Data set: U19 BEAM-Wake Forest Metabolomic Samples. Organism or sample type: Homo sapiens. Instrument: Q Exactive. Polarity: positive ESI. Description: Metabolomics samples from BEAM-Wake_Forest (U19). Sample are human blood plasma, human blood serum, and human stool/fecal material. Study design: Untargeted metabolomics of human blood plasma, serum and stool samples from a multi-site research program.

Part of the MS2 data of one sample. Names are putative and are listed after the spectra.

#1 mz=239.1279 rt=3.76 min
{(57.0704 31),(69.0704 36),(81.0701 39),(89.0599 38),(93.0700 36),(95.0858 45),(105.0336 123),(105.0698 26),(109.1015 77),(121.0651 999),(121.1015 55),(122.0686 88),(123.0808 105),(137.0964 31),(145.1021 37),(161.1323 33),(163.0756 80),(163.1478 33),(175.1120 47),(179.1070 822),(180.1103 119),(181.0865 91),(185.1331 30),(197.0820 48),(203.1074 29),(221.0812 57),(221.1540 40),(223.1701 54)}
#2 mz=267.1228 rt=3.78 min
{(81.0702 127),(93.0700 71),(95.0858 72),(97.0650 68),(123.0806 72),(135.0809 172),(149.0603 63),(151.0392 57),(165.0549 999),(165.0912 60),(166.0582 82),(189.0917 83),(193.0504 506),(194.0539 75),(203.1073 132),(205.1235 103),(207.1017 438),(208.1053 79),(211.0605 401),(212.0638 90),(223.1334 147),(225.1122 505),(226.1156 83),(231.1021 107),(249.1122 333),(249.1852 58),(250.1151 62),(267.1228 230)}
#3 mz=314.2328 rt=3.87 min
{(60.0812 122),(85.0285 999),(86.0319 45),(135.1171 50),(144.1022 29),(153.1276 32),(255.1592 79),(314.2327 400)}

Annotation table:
1 (239.1279): C13H19O4+; most likely C13H18O4 as [M+H]+. No structure assigned.
2 (267.1228): The ion is C14H19O5+.
3 (314.2328): C17H32NO4, seen as [M]+: CAR 10:1. The chain is known only by its carbons and double bonds.
